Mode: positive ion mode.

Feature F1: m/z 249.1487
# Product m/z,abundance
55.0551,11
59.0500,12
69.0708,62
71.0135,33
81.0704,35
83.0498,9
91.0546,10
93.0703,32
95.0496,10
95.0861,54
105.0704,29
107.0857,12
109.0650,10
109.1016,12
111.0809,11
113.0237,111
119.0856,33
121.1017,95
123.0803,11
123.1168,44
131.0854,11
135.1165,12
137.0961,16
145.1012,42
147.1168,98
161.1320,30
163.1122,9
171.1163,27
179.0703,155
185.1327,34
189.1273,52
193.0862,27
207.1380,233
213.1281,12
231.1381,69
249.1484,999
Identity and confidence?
The ion is C15H21O3+. RT = 3.2 min

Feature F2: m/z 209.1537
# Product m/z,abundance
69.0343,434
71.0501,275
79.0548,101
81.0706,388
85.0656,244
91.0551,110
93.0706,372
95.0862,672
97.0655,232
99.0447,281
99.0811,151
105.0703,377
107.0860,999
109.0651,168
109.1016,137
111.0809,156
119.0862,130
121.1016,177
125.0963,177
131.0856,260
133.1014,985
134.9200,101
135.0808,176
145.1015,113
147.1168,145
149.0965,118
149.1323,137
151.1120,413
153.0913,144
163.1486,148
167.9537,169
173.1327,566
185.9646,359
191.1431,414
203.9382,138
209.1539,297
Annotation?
The ion is C13H21O2+. RT = 3.2 min

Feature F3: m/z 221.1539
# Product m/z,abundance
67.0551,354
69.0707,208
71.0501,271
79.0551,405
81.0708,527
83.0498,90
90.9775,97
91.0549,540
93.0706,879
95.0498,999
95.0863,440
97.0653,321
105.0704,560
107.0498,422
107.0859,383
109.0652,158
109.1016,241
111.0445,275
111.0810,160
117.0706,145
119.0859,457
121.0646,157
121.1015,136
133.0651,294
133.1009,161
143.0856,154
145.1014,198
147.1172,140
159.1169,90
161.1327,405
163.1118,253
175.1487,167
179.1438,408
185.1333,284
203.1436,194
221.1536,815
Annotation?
Assigned ions: 105.0704 C8H9+, 95.0498 C6H7O+, 93.0706 C7H9+. The ion is C14H21O2+. RT = 3.3 min

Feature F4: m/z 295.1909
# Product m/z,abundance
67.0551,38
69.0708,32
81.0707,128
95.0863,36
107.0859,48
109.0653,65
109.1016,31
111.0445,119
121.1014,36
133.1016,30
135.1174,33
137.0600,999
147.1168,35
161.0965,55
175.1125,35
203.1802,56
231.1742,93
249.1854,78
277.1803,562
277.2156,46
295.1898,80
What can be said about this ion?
Peaks explained: 277.1803 C17H25O3+, 249.1854 C16H25O2+, 231.1742 C16H23O+, 137.0600 C8H9O2+, 111.0445 C6H7O2+, 81.0707 C6H9+. C17H27O4+; most likely C17H26O4 as [M+H]+. No structure assigned. RT = 3.3 min

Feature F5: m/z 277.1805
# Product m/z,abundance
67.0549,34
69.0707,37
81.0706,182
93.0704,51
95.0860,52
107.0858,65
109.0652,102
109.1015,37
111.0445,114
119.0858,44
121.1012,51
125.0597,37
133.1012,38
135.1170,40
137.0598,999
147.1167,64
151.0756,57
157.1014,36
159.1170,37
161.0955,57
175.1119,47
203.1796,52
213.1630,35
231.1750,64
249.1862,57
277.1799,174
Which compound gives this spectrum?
The ion is C17H25O3+. RT = 3.3 min

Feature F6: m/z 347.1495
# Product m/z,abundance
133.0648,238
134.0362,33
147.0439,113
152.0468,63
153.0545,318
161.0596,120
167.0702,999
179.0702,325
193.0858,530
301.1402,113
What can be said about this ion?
Assigned ions: 193.0858 C11H13O3+, 167.0702 C9H11O3+. C19H23O6+; most likely C19H22O6 as [M+H]+. No structure assigned. RT = 3.4 min

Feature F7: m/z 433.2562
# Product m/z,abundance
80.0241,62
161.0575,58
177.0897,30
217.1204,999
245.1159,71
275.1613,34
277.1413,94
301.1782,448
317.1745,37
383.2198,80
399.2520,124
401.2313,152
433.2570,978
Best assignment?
C23H38NaO6+; most likely C23H38O6 as [M+Na]+. No structure assigned. RT = 3.4 min

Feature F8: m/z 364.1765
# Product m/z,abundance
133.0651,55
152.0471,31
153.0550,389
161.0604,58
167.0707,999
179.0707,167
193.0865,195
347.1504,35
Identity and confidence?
The ion is C19H26NO6+. RT = 3.4 min.
Possible structures for C19H22O6 [M+NH4]+ (probability): COc1ccc(C2COc3c(ccc(OC)c3OC)C2)c(O)c1OC (in silico) (0.08); 5'-hydroxy-7,8,3',4'-tetramethoxyflavan, COc1cc(C2CCc3ccc(OC)c(OC)c3O2)cc(O)c1OC (0.06); other (0.86)

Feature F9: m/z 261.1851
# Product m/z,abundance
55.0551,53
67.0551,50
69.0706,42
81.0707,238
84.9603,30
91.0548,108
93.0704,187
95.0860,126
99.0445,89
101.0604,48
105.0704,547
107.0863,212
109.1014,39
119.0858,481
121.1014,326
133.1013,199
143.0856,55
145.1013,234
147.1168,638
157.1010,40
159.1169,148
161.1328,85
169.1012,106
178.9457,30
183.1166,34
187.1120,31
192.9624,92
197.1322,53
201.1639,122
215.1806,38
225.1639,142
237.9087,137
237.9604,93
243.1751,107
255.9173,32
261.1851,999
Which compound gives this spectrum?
The ion is C17H25O2+. RT = 3.4 min

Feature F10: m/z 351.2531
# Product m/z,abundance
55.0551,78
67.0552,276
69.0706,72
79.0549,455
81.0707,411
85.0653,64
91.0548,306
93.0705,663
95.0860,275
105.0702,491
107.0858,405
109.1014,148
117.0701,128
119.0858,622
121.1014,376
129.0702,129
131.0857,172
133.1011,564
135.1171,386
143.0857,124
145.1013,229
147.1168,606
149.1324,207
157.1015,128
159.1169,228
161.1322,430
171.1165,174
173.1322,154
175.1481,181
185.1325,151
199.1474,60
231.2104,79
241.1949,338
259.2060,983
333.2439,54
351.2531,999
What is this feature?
The ion is C21H35O4+. RT = 3.4 min

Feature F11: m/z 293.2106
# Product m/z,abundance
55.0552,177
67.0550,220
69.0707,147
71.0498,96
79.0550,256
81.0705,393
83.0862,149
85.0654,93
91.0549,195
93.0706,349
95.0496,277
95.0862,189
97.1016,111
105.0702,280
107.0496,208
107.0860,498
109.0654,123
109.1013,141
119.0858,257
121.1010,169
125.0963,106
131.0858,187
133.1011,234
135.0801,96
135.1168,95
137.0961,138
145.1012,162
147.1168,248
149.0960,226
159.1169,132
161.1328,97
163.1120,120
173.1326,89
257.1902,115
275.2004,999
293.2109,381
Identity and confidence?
The ion is C18H29O3+. Likely class: Fatty Acyls. RT = 3.5 min

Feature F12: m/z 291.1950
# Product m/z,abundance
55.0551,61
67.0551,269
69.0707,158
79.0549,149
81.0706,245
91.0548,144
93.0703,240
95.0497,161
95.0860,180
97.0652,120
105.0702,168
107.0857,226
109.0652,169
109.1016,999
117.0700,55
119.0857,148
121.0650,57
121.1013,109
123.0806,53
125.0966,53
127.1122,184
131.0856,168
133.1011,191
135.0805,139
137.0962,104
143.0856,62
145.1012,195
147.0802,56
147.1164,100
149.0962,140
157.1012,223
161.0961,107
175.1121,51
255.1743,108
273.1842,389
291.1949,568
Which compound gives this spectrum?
Fragments: 273.1842 C18H25O2+, 109.1016 C8H13+. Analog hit: FA 18:2;O3 | [M+H-2H2O]+ | delta -2.0157 | -H2. (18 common, 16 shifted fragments) That gives C18H27O3+. The formula is firmer than the structure. RT = 3.5 min

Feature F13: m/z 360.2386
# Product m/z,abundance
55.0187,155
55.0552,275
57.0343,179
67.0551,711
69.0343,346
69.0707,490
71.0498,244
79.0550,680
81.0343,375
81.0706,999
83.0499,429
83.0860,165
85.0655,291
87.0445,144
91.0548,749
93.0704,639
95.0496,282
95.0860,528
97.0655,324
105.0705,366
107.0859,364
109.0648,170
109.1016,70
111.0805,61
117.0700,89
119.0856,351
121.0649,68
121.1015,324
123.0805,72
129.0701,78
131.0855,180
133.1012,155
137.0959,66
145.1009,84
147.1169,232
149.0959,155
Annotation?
Main product ions: 91.0548 C7H7+, 81.0706 C6H9+, 67.0551 C5H7+. C18H34NO6+; most likely C18H30O6 as [M+NH4]+. No structure assigned. RT = 3.5 min

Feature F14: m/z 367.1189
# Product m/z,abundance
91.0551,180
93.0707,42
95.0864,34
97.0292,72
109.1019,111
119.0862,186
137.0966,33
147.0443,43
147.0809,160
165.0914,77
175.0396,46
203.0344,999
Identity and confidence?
The ion is C21H19O6+. RT = 3.5 min

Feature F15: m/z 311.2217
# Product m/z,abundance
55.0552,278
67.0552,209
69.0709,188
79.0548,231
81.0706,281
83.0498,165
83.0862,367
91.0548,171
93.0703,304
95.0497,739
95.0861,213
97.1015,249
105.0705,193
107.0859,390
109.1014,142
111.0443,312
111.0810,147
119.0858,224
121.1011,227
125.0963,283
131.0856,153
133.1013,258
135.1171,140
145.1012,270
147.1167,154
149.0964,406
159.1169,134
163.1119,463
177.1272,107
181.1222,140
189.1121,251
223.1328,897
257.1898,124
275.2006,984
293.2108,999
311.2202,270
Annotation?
Fragment formulas: 293.2108 C18H29O3+, 275.2006 C18H27O2+, 223.1328 C13H19O3+. The ion is C18H31O4+. RT = 3.5 min

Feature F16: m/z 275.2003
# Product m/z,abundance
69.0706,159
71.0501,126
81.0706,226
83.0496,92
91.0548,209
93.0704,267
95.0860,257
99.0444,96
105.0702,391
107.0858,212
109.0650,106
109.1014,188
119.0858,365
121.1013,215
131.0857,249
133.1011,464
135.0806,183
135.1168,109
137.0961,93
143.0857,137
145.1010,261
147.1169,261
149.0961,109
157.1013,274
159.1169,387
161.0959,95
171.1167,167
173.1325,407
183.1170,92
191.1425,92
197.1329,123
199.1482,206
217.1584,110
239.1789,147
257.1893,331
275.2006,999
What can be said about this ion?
The ion is C18H27O2+. RT = 3.6 min

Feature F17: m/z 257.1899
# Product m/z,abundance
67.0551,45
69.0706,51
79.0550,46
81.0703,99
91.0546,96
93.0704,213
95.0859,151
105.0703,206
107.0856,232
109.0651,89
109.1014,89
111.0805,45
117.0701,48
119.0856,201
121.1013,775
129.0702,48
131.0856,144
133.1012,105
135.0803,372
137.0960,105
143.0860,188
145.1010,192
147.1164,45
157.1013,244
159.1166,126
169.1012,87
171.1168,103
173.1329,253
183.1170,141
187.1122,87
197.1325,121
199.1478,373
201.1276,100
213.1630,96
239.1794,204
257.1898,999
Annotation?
The ion is C18H25O+. Likely class: Prenol lipids. RT = 3.6 min

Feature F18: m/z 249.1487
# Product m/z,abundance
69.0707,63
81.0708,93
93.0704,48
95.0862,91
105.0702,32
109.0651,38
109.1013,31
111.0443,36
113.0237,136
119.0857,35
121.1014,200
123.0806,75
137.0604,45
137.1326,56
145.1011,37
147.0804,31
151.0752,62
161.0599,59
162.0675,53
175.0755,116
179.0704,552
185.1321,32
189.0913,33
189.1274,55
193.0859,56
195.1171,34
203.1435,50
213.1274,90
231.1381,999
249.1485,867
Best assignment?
C15H21O3+; most likely C15H20O3 as [M+H]+. No structure assigned. RT = 3.8 min

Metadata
Source: Acalypha siamensis
Acquired on: Q Exactive
Method: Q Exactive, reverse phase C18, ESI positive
Material: leaves
Extract: ethyl acetate (100%)
Project: sdiv ecometabolomics toydataset
Accession: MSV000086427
